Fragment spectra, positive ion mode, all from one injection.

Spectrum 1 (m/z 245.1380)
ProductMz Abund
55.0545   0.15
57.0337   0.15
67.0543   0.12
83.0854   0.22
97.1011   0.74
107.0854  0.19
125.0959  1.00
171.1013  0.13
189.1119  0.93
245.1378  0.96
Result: Main product ions: 189.1119 C9H17O4+, 125.0959 C8H13O+, 97.1011 C7H13+, 83.0854 C6H11+. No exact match. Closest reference: Diethyl 2-methyl-3-oxosuccinate, CCOC(=O)C(=O)C(C)C(=O)OCC ([M+H]+ 203.0914), shifted by +42.0470 (+C3H6). That gives C12H20O5 ([M+H]+). Treat the relationship as a lead only. Elutes at 286 s.

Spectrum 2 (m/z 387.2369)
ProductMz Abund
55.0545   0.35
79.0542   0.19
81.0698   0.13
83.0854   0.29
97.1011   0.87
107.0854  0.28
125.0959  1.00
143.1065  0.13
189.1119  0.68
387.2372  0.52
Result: Fragments: 189.1119 C9H17O4+, 125.0959 C8H13O+, 97.1011 C7H13+. Ion formula C20H35O7+; adduct and structure open. Estimated probability 1.00. Elutes at 275 s.

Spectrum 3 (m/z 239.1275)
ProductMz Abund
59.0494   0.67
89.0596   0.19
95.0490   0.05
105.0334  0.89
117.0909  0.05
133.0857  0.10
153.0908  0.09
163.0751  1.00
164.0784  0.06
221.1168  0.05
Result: Main product ions: 163.0751 C10H11O2+, 105.0334 C7H5O+, 59.0494 C3H7O+. Ion formula C13H19O4+; adduct and structure open. Estimated probability 1.00. Elutes at 278 s.

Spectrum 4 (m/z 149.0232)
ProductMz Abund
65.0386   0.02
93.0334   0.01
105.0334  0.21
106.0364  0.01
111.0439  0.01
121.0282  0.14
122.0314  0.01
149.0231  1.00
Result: Assigned ions: 121.0282 C7H5O2+, 105.0334 C7H5O+, 65.0386 C5H5+. Ion formula C8H5O3+; adduct and structure open. Estimated probability 1.00. Elutes at 283 s.

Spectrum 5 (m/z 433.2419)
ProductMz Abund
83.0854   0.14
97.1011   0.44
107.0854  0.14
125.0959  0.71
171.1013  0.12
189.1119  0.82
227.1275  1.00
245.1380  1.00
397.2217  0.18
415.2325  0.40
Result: Fragments: 415.2325 C21H35O8+, 245.1380 C12H21O5+, 227.1275 C12H19O4+, 189.1119 C9H17O4+, 125.0959 C8H13O+, 97.1011 C7H13+. Tentative composition C21H37O9+. Elutes at 287 s.

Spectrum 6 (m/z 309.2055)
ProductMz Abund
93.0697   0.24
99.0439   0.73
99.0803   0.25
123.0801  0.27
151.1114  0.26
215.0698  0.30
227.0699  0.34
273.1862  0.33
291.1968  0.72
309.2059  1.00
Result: Fragments: 151.1114 C10H15O+, 123.0801 C8H11O+, 99.0803 C6H11O+, 99.0439 C5H7O2+. Ion formula C18H29O4+; adduct and structure open. Estimated probability 1.00. Elutes at 278 s.

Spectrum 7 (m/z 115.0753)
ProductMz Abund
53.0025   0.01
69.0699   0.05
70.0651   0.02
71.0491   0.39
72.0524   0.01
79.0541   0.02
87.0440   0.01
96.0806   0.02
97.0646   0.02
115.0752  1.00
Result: Fragment formulas: 79.0541 C6H7+, 71.0491 C4H7O+, 69.0699 C5H9+. Ion formula C6H11O2+; adduct and structure open. Estimated probability 1.00. Elutes at 279 s.

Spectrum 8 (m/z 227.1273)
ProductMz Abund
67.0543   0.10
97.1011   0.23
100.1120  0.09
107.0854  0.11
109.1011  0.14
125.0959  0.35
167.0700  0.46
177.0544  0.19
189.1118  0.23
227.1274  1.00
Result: Peaks explained: 189.1118 C9H17O4+, 167.0700 C9H11O3+, 125.0959 C8H13O+, 109.1011 C8H13+, 107.0854 C8H11+, 97.1011 C7H13+. Ion formula C12H19O4+; adduct and structure open. Possibly formed in the source. Estimated probability 0.99. Elutes at 287 s.

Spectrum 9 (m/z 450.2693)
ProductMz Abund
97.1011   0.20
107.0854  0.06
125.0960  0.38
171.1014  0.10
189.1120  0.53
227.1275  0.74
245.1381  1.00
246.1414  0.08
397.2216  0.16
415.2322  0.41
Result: Peaks explained: 245.1381 C12H21O5+, 227.1275 C12H19O4+, 189.1120 C9H17O4+. Tentative composition C21H40NO9+. Elutes at 287 s.

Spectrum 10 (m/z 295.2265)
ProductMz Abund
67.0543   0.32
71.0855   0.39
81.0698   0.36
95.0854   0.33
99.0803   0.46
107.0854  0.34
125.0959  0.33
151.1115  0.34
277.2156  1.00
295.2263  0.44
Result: Fragment formulas: 277.2156 C18H29O2+, 99.0803 C6H11O+. Ion formula C18H31O3+; adduct and structure open. Class: Fatty Acyls. Estimated probability 1.00. Elutes at 277 s.

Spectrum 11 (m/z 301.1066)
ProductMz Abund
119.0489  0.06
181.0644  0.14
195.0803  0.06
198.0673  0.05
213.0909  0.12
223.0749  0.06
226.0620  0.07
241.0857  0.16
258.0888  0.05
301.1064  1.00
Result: Main product ions: 241.0857 C15H13O3+, 213.0909 C14H13O2+, 195.0803 C14H11O+, 181.0644 C13H9O+. C17H17O5+; most likely C17H16O5 as [M+H]+. No structure assigned. Estimated probability 0.96. Elutes at 285 s.

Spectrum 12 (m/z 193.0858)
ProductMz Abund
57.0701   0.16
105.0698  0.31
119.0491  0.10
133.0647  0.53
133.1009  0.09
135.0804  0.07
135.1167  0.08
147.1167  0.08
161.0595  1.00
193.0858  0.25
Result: Fragment formulas: 161.0595 C10H9O2+, 133.0647 C9H9O+. Ion formula C11H13O3+; adduct and structure open. Estimated probability 1.00. Elutes at 284 s.

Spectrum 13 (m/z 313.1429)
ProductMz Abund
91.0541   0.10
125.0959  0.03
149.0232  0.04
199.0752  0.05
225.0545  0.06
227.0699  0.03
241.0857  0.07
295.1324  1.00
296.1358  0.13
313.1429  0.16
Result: Main product ions: 295.1324 C19H19O3+, 91.0541 C7H7+. C19H21O4+; most likely C19H20O4 as [M+H]+. No structure assigned. Estimated probability 0.86. Elutes at 279 s.

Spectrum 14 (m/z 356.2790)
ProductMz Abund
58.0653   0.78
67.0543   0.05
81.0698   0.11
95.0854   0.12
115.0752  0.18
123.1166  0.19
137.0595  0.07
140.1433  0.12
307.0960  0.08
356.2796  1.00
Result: Peaks explained: 123.1166 C9H15+, 115.0752 C6H11O2+, 58.0653 C3H8N+. C20H38NO4+; most likely C20H37NO4 as [M+H]+. No structure assigned. Estimated probability 0.92. Elutes at 282 s.
Chance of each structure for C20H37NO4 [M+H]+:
CC1(C)CC(C(C)(CCCCCCCC(=O)O)C(=O)O)CC(C)(C)N1 8%
COC(=O)CCCCCCCCC(=O)OC1CC(C)(C)NC(C)(C)C1 (in silico) 8%
something else 84%

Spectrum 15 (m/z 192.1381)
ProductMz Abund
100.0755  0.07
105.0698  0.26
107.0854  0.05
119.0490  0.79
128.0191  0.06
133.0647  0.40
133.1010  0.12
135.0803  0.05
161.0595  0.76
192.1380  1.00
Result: Main product ions: 133.0647 C9H9O+, 119.0490 C8H7O+, 105.0698 C8H9+. Ion formula C12H18NO+; adduct and structure open. Estimated probability 1.00. Elutes at 281 s.

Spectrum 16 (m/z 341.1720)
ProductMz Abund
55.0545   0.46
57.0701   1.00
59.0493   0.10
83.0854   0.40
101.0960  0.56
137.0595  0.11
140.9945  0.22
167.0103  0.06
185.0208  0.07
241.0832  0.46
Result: Fragments: 101.0960 C6H13O+, 57.0701 C4H9+. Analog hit: Bis(2-butoxyethyl) hydrogen phosphate | CCCCOCCOP(=O)(O)OCCOCCCC | [M+H]+ | delta +42.0106 | +C2H2O. Ion C14H30O7P+, neutral C14H29O7P. The scaffold is a hypothesis. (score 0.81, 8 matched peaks). Elutes at 281 s.

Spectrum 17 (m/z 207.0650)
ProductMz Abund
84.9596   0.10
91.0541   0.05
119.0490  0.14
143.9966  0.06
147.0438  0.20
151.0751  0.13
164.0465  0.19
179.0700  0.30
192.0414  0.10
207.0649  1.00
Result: Fragment formulas: 179.0700 C10H11O3+, 147.0438 C9H7O2+. C11H11O4+; most likely C11H10O4 as [M+H]+. No structure assigned. Estimated probability 0.97. Elutes at 279 s.

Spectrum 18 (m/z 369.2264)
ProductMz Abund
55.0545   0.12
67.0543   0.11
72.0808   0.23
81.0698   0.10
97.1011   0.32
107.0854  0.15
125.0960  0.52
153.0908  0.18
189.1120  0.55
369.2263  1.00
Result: Ion formula C20H33O6+; adduct and structure open. This ion alone may not settle the call. Estimated probability 0.91. Elutes at 280 s.

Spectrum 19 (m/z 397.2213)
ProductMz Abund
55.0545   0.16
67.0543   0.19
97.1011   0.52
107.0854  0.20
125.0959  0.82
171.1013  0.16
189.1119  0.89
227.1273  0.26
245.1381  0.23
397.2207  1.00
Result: Tentative composition C21H33O7+. This ion alone may not settle the call. Estimated probability 0.71. Elutes at 290 s.

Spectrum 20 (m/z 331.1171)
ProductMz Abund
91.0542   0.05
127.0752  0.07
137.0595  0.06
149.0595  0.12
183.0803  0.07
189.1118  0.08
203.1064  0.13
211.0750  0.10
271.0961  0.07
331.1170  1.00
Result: Assigned ions: 211.0750 C14H11O2+, 203.1064 C13H15O2+, 149.0595 C9H9O2+. C18H19O6+; most likely C18H18O6 as [M+H]+. No structure assigned. Estimated probability 0.87. Elutes at 291 s.

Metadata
Source given for the study: built environment
Instrument: Q Exactive
Preparation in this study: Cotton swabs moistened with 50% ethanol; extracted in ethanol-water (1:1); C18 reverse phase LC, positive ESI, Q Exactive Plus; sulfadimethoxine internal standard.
Setting: research building
Method: C18 positive ESI Q Exactive Plus
Material: linoleum surface swab
Extract: 50% ethanol
Surface location: floor_Lab
Project: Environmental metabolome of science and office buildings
Keywords: built environment
Accession: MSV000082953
